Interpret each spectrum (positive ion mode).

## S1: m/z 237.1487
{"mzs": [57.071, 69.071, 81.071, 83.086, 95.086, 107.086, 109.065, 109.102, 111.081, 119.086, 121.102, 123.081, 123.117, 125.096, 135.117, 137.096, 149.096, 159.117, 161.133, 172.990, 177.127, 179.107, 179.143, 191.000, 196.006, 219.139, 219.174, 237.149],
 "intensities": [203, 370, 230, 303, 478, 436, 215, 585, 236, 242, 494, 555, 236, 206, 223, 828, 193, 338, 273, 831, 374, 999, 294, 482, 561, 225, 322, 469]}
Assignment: Likely formula C14H20O3 ([M+H]+, ion C14H21O3+). Estimated probability 0.92. Retention 10.9 min.
Assigned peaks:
  57.071 C4H9+ loss of C10H12O3
  69.071 C5H9+ loss of C9H12O3
  81.071 C6H9+ loss of C8H12O3
  83.086 C6H11+ loss of C8H10O3
  95.086 C7H11+ loss of C7H10O3
  107.086 C8H11+ loss of C6H10O3
  109.065 C7H9O+ loss of C7H12O2
  109.102 C8H13+ loss of C6H8O3
  111.081 C7H11O+ loss of C7H10O2
  119.086 C9H11+ loss of C5H10O3
  149.096 C10H13O+ loss of C4H8O2
  159.117 C12H15+ loss of C2H6O3
  161.133 C12H17+ loss of C2H4O3
  177.127 C12H17O+ loss of C2H4O2
  179.107 C11H15O2+ loss of C3H6O
  179.143 C12H19O+ loss of C2H2O2
  219.139 C14H19O2+ loss of H2O
  237.149 C14H21O3+ (precursor)

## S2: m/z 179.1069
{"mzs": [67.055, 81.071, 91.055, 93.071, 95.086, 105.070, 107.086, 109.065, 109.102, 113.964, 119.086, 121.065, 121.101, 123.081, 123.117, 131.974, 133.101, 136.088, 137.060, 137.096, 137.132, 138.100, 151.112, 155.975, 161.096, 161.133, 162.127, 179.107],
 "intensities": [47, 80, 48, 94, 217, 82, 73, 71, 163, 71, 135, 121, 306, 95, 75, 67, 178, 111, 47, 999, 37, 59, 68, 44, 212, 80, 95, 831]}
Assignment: Composition C11H15O2+; not identified further. Estimated probability 1.00. Retention 10.9 min.
Assigned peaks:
  67.055 C5H7+ loss of C6H8O2
  81.071 C6H9+ loss of C5H6O2
  91.055 C7H7+ loss of C4H8O2
  93.071 C7H9+ loss of C4H6O2
  95.086 C7H11+ loss of C4H4O2
  105.070 C8H9+ loss of C3H6O2
  107.086 C8H11+ loss of C3H4O2
  109.065 C7H9O+ loss of C4H6O
  109.102 C8H13+ loss of C3H2O2
  119.086 C9H11+ loss of C2H4O2
  121.065 C8H9O+ loss of C3H6O
  136.088 C9H12O+•
  137.060 C8H9O2+ loss of C3H6
  151.112 C10H15O+ loss of CO
  161.096 C11H13O+ loss of H2O
  179.107 C11H15O2+ (precursor)

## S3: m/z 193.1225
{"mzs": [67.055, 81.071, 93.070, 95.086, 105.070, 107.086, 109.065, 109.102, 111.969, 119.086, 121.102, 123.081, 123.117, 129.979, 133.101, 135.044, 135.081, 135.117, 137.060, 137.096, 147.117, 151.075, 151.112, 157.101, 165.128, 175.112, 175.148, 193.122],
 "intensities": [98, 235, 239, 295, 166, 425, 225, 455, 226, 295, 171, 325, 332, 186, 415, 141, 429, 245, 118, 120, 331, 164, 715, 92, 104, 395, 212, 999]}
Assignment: Composition C12H17O2+; not identified further. Estimated probability 1.00. Retention 10.6 min.
Assigned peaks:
  67.055 C5H7+ loss of C7H10O2
  81.071 C6H9+ loss of C6H8O2
  93.070 C7H9+ loss of C5H8O2
  95.086 C7H11+ loss of C5H6O2
  105.070 C8H9+ loss of C4H8O2
  107.086 C8H11+ loss of C4H6O2
  109.065 C7H9O+ loss of C5H8O
  109.102 C8H13+ loss of C4H4O2
  119.086 C9H11+ loss of C3H6O2
  135.044 C8H7O2+ loss of C4H10
  135.081 C9H11O+ loss of C3H6O
  137.060 C8H9O2+ loss of C4H8
  147.117 C11H15+ loss of CH2O2
  151.075 C9H11O2+ loss of C3H6
  151.112 C10H15O+ loss of C2H2O
  157.101 C12H13+ loss of 2 H2O
  165.128 C11H17O+ loss of CO
  175.112 C12H15O+ loss of H2O
  193.122 C12H17O2+ (precursor)

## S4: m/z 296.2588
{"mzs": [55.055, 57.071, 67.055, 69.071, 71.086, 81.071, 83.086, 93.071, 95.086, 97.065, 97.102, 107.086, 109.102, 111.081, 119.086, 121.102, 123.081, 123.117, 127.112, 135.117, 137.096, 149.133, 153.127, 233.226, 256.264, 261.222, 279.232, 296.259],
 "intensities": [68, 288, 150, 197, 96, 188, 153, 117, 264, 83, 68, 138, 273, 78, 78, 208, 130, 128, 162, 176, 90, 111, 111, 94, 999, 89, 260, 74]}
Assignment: Composition C18H34NO2+; not identified further. Estimated probability 1.00. Retention 10.8 min.
Assigned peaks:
  55.055 C4H7+
  57.071 C4H9+
  67.055 C5H7+
  69.071 C5H9+
  71.086 C5H11+
  81.071 C6H9+
  83.086 C6H11+
  93.071 C7H9+
  95.086 C7H11+
  97.065 C6H9O+ loss of C12H25NO
  97.102 C7H13+ loss of C11H21NO2
  107.086 C8H11+ loss of C10H23NO2
  109.102 C8H13+ loss of C10H21NO2
  111.081 C7H11O+ loss of C11H23NO
  119.086 C9H11+ loss of C9H23NO2
  127.112 C8H15O+ loss of C10H19NO
  149.133 C11H17+ loss of C7H17NO2
  153.127 C10H17O+ loss of C8H17NO
  233.226 C17H29+ loss of CH5NO2
  261.222 C18H29O+ loss of H2O + NH3
  279.232 C18H31O2+ loss of NH3
  296.259 C18H34NO2+ (precursor)

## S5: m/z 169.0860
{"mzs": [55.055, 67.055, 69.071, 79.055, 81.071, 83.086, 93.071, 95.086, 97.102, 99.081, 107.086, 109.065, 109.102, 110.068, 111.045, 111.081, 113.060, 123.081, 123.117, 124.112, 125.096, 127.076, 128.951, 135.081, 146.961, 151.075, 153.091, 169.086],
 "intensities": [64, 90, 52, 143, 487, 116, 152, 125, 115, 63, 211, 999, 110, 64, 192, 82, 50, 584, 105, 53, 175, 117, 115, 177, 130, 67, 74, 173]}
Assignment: Composition C9H13O3+; not identified further. Estimated probability 0.99. Retention 10.5 min.
Assigned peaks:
  55.055 C4H7+ loss of C5H6O3
  67.055 C5H7+ loss of C4H6O3
  69.071 C5H9+ loss of C4H4O3
  79.055 C6H7+ loss of C3H6O3
  81.071 C6H9+ loss of C3H4O3
  83.086 C6H11+ loss of C3H2O3
  93.071 C7H9+ loss of C2H4O3
  95.086 C7H11+ loss of C2H2O3
  97.102 C7H13+ loss of C2O3
  99.081 C6H11O+ loss of C3H2O2
  107.086 C8H11+ loss of CH2O3
  109.065 C7H9O+ loss of C2H4O2
  111.045 C6H7O2+ loss of C3H6O
  111.081 C7H11O+ loss of C2H2O2
  113.060 C6H9O2+ loss of C3H4O
  127.076 C7H11O2+ loss of C2H2O
  151.075 C9H11O2+ loss of H2O
  169.086 C9H13O3+ (precursor)

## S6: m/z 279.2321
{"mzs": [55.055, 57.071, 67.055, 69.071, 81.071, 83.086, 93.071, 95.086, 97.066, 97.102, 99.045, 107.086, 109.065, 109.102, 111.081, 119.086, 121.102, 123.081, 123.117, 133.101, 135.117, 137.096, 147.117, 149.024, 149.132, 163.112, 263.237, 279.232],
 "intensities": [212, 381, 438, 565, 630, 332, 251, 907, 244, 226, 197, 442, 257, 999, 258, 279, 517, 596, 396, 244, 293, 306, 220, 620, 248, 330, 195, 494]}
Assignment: Composition C18H31O2+; not identified further. Likely class: Fatty Acyls. Estimated probability 1.00. Retention 10.6 min.
Assigned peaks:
  55.055 C4H7+
  57.071 C4H9+
  67.055 C5H7+
  69.071 C5H9+
  81.071 C6H9+ loss of C12H22O2
  83.086 C6H11+ loss of C12H20O2
  93.071 C7H9+ loss of C11H22O2
  95.086 C7H11+ loss of C11H20O2
  97.066 C6H9O+ loss of C12H22O
  97.102 C7H13+ loss of C11H18O2
  99.045 C5H7O2+ loss of C13H24
  107.086 C8H11+ loss of C10H20O2
  109.065 C7H9O+ loss of C11H22O
  109.102 C8H13+ loss of C10H18O2
  111.081 C7H11O+ loss of C11H20O
  119.086 C9H11+ loss of C9H20O2
  147.117 C11H15+ loss of C7H16O2
  149.132 C11H17+ loss of C7H14O2
  163.112 C11H15O+ loss of C7H16O
  279.232 C18H31O2+ (precursor)

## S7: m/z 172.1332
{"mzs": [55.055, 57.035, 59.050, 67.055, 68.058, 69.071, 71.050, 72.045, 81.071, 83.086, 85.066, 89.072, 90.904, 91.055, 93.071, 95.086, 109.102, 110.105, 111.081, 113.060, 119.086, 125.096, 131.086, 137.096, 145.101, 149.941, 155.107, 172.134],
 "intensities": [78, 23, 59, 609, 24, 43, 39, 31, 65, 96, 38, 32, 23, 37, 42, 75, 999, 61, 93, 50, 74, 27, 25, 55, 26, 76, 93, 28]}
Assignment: Composition C9H18NO2+; not identified further. Estimated probability 1.00. Retention 10.8 min.
Assigned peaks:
  55.055 C4H7+ loss of C5H11NO2
  59.050 C3H7O+ loss of C6H11NO
  67.055 C5H7+ loss of C4H11NO2
  69.071 C5H9+ loss of C4H9NO2
  81.071 C6H9+ loss of C3H9NO2
  83.086 C6H11+ loss of C3H7NO2
  93.071 C7H9+ loss of C2H9NO2
  95.086 C7H11+ loss of C2H7NO2
  109.102 C8H13+ loss of CH5NO2
  111.081 C7H11O+ loss of C2H7NO
  113.060 C6H9O2+ loss of C3H9N
  119.086 C9H11+ loss of 2 H2O + NH3
  155.107 C9H15O2+ loss of NH3
  172.134 C9H18NO2+ (precursor)

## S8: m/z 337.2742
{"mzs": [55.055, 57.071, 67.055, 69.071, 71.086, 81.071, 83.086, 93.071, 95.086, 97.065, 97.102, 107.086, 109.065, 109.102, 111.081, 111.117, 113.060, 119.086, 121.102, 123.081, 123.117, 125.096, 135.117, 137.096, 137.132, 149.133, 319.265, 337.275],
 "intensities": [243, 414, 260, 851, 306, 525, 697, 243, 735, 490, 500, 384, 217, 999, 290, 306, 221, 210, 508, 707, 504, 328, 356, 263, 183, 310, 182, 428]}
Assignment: Composition C21H37O3+; not identified further. Estimated probability 0.99. Retention 10.7 min.
Assigned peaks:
  55.055 C4H7+
  57.071 C4H9+
  67.055 C5H7+
  69.071 C5H9+
  71.086 C5H11+
  81.071 C6H9+
  83.086 C6H11+
  93.071 C7H9+
  95.086 C7H11+
  97.065 C6H9O+
  97.102 C7H13+
  107.086 C8H11+
  109.065 C7H9O+
  109.102 C8H13+
  111.081 C7H11O+
  111.117 C8H15+
  113.060 C6H9O2+
  119.086 C9H11+
  137.132 C10H17+
  149.133 C11H17+ loss of C10H20O3
  319.265 C21H35O2+ loss of H2O
  337.275 C21H37O3+ (precursor)

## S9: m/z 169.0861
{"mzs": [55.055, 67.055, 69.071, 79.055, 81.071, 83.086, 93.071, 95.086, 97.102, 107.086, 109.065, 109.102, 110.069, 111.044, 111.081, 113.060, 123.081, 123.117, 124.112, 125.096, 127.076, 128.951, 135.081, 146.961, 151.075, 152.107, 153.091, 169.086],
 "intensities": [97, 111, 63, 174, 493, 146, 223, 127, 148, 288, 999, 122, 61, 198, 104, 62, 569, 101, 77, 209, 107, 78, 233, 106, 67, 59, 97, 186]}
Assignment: Composition C9H13O3+; not identified further. Estimated probability 0.99. Retention 10.8 min.
Assigned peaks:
  55.055 C4H7+ loss of C5H6O3
  67.055 C5H7+ loss of C4H6O3
  69.071 C5H9+ loss of C4H4O3
  79.055 C6H7+ loss of C3H6O3
  81.071 C6H9+ loss of C3H4O3
  83.086 C6H11+ loss of C3H2O3
  93.071 C7H9+ loss of C2H4O3
  95.086 C7H11+ loss of C2H2O3
  97.102 C7H13+ loss of C2O3
  107.086 C8H11+ loss of CH2O3
  109.065 C7H9O+ loss of C2H4O2
  111.044 C6H7O2+ loss of C3H6O
  111.081 C7H11O+ loss of C2H2O2
  113.060 C6H9O2+ loss of C3H4O
  127.076 C7H11O2+ loss of C2H2O
  151.075 C9H11O2+ loss of H2O
  169.086 C9H13O3+ (precursor)

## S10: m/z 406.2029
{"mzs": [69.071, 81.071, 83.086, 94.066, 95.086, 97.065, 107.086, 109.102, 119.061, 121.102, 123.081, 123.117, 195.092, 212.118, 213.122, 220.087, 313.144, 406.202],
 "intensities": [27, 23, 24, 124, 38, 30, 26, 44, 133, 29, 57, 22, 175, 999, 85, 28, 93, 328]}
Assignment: Composition C26H24N5+; not identified further. Likely class: Benzene and substituted derivatives. Estimated probability 0.98. Retention 10.7 min.
Assigned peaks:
  94.066 C6H8N+
  109.102 C8H13+
  119.061 C7H7N2+
  195.092 C13H11N2+
  212.118 C13H14N3+ loss of C13H10N2
  313.144 C20H17N4+ loss of C6H7N
  406.202 C26H24N5+ (precursor)

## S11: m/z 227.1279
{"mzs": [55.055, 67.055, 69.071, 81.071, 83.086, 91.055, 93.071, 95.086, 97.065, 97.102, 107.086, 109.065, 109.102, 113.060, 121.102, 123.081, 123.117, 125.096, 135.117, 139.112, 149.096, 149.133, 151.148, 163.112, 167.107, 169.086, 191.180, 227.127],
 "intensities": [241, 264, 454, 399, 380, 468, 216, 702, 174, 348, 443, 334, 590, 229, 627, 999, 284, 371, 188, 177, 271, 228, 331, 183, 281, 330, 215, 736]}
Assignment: Composition C12H19O4+; not identified further. Possibly formed in the source. Estimated probability 1.00. Retention 10.7 min.
Assigned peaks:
  55.055 C4H7+ loss of C8H12O4
  67.055 C5H7+ loss of C7H12O4
  69.071 C5H9+ loss of C7H10O4
  81.071 C6H9+ loss of C6H10O4
  83.086 C6H11+ loss of C6H8O4
  91.055 C7H7+ loss of C5H12O4
  93.071 C7H9+ loss of C5H10O4
  95.086 C7H11+ loss of C5H8O4
  97.065 C6H9O+ loss of C6H10O3
  97.102 C7H13+ loss of C5H6O4
  107.086 C8H11+ loss of C4H8O4
  109.065 C7H9O+ loss of C5H10O3
  109.102 C8H13+ loss of C4H6O4
  113.060 C6H9O2+ loss of C6H10O2
  139.112 C9H15O+ loss of C3H4O3
  149.096 C10H13O+ loss of C2H6O3
  149.133 C11H17+ loss of CH2O4
  163.112 C11H15O+ loss of CH2O2 + H2O
  167.107 C10H15O2+ loss of C2H4O2
  169.086 C9H13O3+ loss of C3H6O
  227.127 C12H19O4+ (precursor)

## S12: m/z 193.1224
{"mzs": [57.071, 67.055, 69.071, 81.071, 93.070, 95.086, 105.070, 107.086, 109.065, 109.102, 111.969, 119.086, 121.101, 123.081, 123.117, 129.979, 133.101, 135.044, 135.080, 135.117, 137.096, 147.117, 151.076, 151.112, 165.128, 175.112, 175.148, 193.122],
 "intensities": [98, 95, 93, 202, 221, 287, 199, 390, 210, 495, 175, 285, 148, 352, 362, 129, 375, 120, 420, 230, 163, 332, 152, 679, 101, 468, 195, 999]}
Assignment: Composition C12H17O2+; not identified further. Estimated probability 1.00. Retention 10.8 min.
Assigned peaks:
  57.071 C4H9+ loss of C8H8O2
  67.055 C5H7+ loss of C7H10O2
  69.071 C5H9+ loss of C7H8O2
  81.071 C6H9+ loss of C6H8O2
  93.070 C7H9+ loss of C5H8O2
  95.086 C7H11+ loss of C5H6O2
  105.070 C8H9+ loss of C4H8O2
  107.086 C8H11+ loss of C4H6O2
  109.065 C7H9O+ loss of C5H8O
  109.102 C8H13+ loss of C4H4O2
  119.086 C9H11+ loss of C3H6O2
  135.044 C8H7O2+ loss of C4H10
  135.080 C9H11O+ loss of C3H6O
  147.117 C11H15+ loss of CH2O2
  151.076 C9H11O2+ loss of C3H6
  151.112 C10H15O+ loss of C2H2O
  165.128 C11H17O+ loss of CO
  175.112 C12H15O+ loss of H2O
  193.122 C12H17O2+ (precursor)

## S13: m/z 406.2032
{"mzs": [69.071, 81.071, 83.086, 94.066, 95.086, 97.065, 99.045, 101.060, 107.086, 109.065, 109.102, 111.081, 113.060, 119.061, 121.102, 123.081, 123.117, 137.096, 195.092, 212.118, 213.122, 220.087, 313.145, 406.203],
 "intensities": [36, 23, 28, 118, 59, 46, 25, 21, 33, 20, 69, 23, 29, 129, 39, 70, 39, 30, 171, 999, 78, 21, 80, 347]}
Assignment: Composition C26H24N5+; not identified further. Likely class: Benzene and substituted derivatives. Estimated probability 0.98. Retention 10.8 min.
Assigned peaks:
  94.066 C6H8N+
  95.086 C7H11+
  109.102 C8H13+
  119.061 C7H7N2+
  195.092 C13H11N2+
  212.118 C13H14N3+ loss of C13H10N2
  313.145 C20H17N4+ loss of C6H7N
  406.203 C26H24N5+ (precursor)

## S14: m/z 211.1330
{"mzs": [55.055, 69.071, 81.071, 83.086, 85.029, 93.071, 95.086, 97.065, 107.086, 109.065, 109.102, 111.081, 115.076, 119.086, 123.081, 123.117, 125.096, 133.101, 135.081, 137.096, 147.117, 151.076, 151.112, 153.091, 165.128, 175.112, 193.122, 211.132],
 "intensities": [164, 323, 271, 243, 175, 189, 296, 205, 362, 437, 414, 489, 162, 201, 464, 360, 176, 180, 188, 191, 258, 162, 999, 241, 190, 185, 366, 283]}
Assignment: Composition C12H19O3+; not identified further. Estimated probability 1.00. Retention 10.5 min.
Assigned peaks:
  55.055 C4H7+ loss of C8H12O3
  69.071 C5H9+ loss of C7H10O3
  81.071 C6H9+ loss of C6H10O3
  83.086 C6H11+ loss of C6H8O3
  85.029 C4H5O2+ loss of C8H14O
  93.071 C7H9+ loss of C5H10O3
  95.086 C7H11+ loss of C5H8O3
  97.065 C6H9O+ loss of C6H10O2
  107.086 C8H11+ loss of C4H8O3
  109.065 C7H9O+ loss of C5H10O2
  109.102 C8H13+ loss of C4H6O3
  111.081 C7H11O+ loss of C5H8O2
  115.076 C6H11O2+ loss of C6H8O
  119.086 C9H11+ loss of C3H8O3
  135.081 C9H11O+ loss of C3H8O2
  147.117 C11H15+ loss of CH2O2 + H2O
  151.076 C9H11O2+ loss of C3H8O
  151.112 C10H15O+ loss of C2H4O2
  153.091 C9H13O2+ loss of C3H6O
  165.128 C11H17O+ loss of CH2O2
  175.112 C12H15O+ loss of 2 H2O
  193.122 C12H17O2+ loss of H2O
  211.132 C12H19O3+ (precursor)
Candidates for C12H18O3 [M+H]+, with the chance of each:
  Jasmonic acid, CCC=CCC1C(=O)CCC1CC(=O)O (0.12)
  other (0.88)

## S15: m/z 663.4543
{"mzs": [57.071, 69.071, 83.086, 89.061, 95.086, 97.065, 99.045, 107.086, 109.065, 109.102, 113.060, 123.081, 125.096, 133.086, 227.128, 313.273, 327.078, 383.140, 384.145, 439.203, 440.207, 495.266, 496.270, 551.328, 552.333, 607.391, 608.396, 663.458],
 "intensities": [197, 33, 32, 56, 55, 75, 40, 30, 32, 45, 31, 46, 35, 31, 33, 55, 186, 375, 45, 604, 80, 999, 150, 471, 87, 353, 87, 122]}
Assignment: Formula C42H63O4P, ion [M+H]+. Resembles Tris(2,4-di-tert-butylphenyl)phosphate (CC(C)(C)c1ccc(OP(=O)(Oc2ccc(C(C)(C)C)cc2C(C)(C)C)Oc2ccc(C(C)(C)C)cc2C(C)(C)C)c(C(C)(C)C)c1) but not peak for peak; possibly an isomer. Belongs to Organic acids and derivatives / Organic phosphoric acids and derivatives. Retention 10.7 min.
Assigned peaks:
  327.078 C18H16O4P+
  383.140 C22H24O4P+
  439.203 C26H32O4P+
  495.266 C30H40O4P+ loss of C12H24
  551.328 C34H48O4P+ loss of C8H16
  607.391 C38H56O4P+ loss of C4H8
  663.458 C42H64O4P+ (precursor)

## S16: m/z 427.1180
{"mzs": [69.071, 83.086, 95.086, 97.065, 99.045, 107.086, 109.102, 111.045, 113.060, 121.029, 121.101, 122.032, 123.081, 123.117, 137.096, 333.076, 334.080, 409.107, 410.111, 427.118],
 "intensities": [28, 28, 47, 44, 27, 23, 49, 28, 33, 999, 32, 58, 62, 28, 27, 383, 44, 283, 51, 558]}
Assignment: Likely formula C26H18O6 ([M+H]+, ion C26H19O6+). Estimated probability 0.92. Retention 10.5 min.
Assigned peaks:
  97.065 C6H9O+
  121.029 C7H5O2+
  333.076 C20H13O5+ loss of C6H6O
  409.107 C26H17O5+ loss of H2O
  427.118 C26H19O6+ (precursor)

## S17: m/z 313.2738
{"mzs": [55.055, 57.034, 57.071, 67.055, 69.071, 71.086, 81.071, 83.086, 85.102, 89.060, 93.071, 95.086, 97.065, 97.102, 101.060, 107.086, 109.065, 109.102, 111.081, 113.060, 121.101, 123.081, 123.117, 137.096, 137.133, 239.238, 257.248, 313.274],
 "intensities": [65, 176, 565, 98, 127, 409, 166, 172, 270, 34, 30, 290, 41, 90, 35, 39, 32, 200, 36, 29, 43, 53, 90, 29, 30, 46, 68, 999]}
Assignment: Composition C19H37O3+; not identified further. Likely class: Glycerolipids. Estimated probability 1.00. Retention 10.6 min.
Assigned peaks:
  55.055 C4H7+
  57.034 C3H5O+
  57.071 C4H9+
  67.055 C5H7+
  69.071 C5H9+
  71.086 C5H11+
  81.071 C6H9+
  83.086 C6H11+
  85.102 C6H13+
  93.071 C7H9+
  95.086 C7H11+
  97.065 C6H9O+
  97.102 C7H13+
  101.060 C5H9O2+
  107.086 C8H11+
  109.065 C7H9O+
  109.102 C8H13+
  111.081 C7H11O+
  113.060 C6H9O2+
  137.133 C10H17+ loss of C9H20O3
  239.238 C16H31O+ loss of C3H6O2
  257.248 C16H33O2+ loss of C3H4O
  313.274 C19H37O3+ (precursor)

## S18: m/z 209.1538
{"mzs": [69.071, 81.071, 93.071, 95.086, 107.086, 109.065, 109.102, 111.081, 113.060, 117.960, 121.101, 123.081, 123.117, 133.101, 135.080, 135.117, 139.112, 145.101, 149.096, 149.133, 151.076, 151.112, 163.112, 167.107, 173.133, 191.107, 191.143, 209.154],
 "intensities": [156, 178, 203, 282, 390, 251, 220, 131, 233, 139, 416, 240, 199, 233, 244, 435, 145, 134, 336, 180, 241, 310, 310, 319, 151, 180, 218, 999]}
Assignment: Composition C13H21O2+; not identified further. Estimated probability 1.00. Retention 10.6 min.
Assigned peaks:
  69.071 C5H9+ loss of C8H12O2
  81.071 C6H9+ loss of C7H12O2
  93.071 C7H9+ loss of C6H12O2
  95.086 C7H11+ loss of C6H10O2
  107.086 C8H11+ loss of C5H10O2
  109.065 C7H9O+ loss of C6H12O
  109.102 C8H13+ loss of C5H8O2
  111.081 C7H11O+ loss of C6H10O
  113.060 C6H9O2+ loss of C7H12
  135.080 C9H11O+ loss of C4H10O
  139.112 C9H15O+ loss of C4H6O
  145.101 C11H13+ loss of C2H8O2
  149.096 C10H13O+ loss of C3H8O
  149.133 C11H17+ loss of C2H4O2
  151.076 C9H11O2+ loss of C4H10
  151.112 C10H15O+ loss of C3H6O
  163.112 C11H15O+ loss of C2H6O
  167.107 C10H15O2+ loss of C3H6
  173.133 C13H17+ loss of 2 H2O
  191.143 C13H19O+ loss of H2O
  209.154 C13H21O2+ (precursor)

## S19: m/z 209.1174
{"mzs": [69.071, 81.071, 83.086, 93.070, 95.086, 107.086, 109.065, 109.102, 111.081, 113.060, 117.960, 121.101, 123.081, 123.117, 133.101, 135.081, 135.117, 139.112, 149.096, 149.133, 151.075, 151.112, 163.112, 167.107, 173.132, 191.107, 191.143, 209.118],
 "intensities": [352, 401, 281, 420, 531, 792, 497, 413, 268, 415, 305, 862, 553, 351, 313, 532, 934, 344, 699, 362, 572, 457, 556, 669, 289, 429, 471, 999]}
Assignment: Composition C12H17O3+; not identified further. Estimated probability 1.00. Retention 10.9 min.
Assigned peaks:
  69.071 C5H9+ loss of C7H8O3
  81.071 C6H9+ loss of C6H8O3
  83.086 C6H11+ loss of C6H6O3
  93.070 C7H9+ loss of C5H8O3
  95.086 C7H11+ loss of C5H6O3
  107.086 C8H11+ loss of C4H6O3
  109.065 C7H9O+ loss of C5H8O2
  109.102 C8H13+ loss of C4H4O3
  111.081 C7H11O+ loss of C5H6O2
  113.060 C6H9O2+ loss of C6H8O
  135.081 C9H11O+ loss of C3H6O2
  139.112 C9H15O+ loss of C3H2O2
  149.096 C10H13O+ loss of C2H4O2
  151.075 C9H11O2+ loss of C3H6O
  151.112 C10H15O+ loss of C2H2O2
  163.112 C11H15O+ loss of CH2O2
  167.107 C10H15O2+ loss of C2H2O
  191.107 C12H15O2+ loss of H2O
  209.118 C12H17O3+ (precursor)

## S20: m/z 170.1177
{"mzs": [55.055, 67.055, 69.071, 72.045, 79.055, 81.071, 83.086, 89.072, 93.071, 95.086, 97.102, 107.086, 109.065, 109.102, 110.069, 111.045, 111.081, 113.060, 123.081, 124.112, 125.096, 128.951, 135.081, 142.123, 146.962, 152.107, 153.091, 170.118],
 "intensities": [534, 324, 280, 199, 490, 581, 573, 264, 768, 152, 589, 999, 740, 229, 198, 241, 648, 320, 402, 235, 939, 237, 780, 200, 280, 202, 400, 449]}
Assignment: Composition C9H16NO2+; not identified further. Estimated probability 1.00. Retention 10.7 min.
Assigned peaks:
  55.055 C4H7+ loss of C5H9NO2
  67.055 C5H7+ loss of C4H9NO2
  69.071 C5H9+ loss of C4H7NO2
  72.045 C3H6NO+ loss of C6H10O
  79.055 C6H7+ loss of C3H9NO2
  81.071 C6H9+ loss of C3H7NO2
  83.086 C6H11+ loss of C3H5NO2
  93.071 C7H9+ loss of C2H7NO2
  95.086 C7H11+ loss of C2H5NO2
  97.102 C7H13+ loss of C2H3NO2
  107.086 C8H11+ loss of CH5NO2
  109.065 C7H9O+ loss of C2H7NO
  109.102 C8H13+ loss of CH3NO2
  111.045 C6H7O2+ loss of C3H9N
  111.081 C7H11O+ loss of C2H5NO
  113.060 C6H9O2+ loss of C3H7N
  124.112 C8H14N+ loss of CH2O2
  135.081 C9H11O+ loss of H2O + NH3
  142.123 C8H16NO+ loss of CO
  152.107 C9H14NO+ loss of H2O
  153.091 C9H13O2+ loss of NH3
  170.118 C9H16NO2+ (precursor)

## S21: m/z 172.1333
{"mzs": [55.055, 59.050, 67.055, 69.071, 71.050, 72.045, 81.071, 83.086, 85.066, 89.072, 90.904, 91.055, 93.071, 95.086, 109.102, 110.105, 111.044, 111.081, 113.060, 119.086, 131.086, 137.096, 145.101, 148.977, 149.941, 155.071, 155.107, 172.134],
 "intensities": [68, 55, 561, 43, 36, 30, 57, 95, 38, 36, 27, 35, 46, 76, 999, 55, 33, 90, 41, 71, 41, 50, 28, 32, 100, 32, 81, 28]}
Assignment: Composition C9H18NO2+; not identified further. Estimated probability 1.00. Retention 10.6 min.
Assigned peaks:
  55.055 C4H7+ loss of C5H11NO2
  59.050 C3H7O+ loss of C6H11NO
  67.055 C5H7+ loss of C4H11NO2
  69.071 C5H9+ loss of C4H9NO2
  81.071 C6H9+ loss of C3H9NO2
  83.086 C6H11+ loss of C3H7NO2
  93.071 C7H9+ loss of C2H9NO2
  95.086 C7H11+ loss of C2H7NO2
  109.102 C8H13+ loss of CH5NO2
  111.081 C7H11O+ loss of C2H7NO
  113.060 C6H9O2+ loss of C3H9N
  119.086 C9H11+ loss of 2 H2O + NH3
  155.107 C9H15O2+ loss of NH3
  172.134 C9H18NO2+ (precursor)

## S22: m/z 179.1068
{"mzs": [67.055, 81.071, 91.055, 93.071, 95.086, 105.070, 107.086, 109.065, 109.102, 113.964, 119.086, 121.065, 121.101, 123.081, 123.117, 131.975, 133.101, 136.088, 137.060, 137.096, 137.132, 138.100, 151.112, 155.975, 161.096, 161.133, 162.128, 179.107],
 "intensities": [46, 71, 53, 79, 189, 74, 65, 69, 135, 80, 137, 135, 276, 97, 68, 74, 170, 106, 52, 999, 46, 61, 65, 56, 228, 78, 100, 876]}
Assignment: Composition C11H15O2+; not identified further. Likely class: Organooxygen compounds. Estimated probability 1.00. Retention 10.7 min.
Assigned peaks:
  67.055 C5H7+ loss of C6H8O2
  81.071 C6H9+ loss of C5H6O2
  91.055 C7H7+ loss of C4H8O2
  93.071 C7H9+ loss of C4H6O2
  95.086 C7H11+ loss of C4H4O2
  105.070 C8H9+ loss of C3H6O2
  107.086 C8H11+ loss of C3H4O2
  109.065 C7H9O+ loss of C4H6O
  109.102 C8H13+ loss of C3H2O2
  119.086 C9H11+ loss of C2H4O2
  121.065 C8H9O+ loss of C3H6O
  136.088 C9H12O+•
  137.060 C8H9O2+ loss of C3H6
  151.112 C10H15O+ loss of CO
  161.096 C11H13O+ loss of H2O
  179.107 C11H15O2+ (precursor)

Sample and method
Source given for the study: environmental samples
Study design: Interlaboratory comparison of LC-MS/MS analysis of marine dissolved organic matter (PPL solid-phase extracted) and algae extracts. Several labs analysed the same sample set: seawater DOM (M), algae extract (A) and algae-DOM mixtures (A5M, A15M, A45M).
Extract: PPL solid-phase extraction
Material: algae extract
Method: laboratory 12
Title: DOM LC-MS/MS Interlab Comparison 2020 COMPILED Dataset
